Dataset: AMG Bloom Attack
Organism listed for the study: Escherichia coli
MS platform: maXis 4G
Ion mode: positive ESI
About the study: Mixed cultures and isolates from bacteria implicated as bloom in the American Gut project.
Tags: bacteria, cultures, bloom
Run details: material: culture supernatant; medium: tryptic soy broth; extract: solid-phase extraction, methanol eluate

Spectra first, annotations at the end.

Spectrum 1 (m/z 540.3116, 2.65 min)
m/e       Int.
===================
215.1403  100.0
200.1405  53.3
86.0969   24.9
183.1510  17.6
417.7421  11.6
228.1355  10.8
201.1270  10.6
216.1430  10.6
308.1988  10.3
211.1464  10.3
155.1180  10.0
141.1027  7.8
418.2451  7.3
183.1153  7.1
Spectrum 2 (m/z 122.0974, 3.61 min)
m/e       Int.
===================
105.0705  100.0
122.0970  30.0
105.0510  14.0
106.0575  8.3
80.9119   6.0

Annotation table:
1 (540.3116): Unassigned.
2 (122.0974): Composition C8H12N+; not identified further.
Fragment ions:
105.0705: C8H9+ loss of NH3
122.0970: C8H12N+ precursor
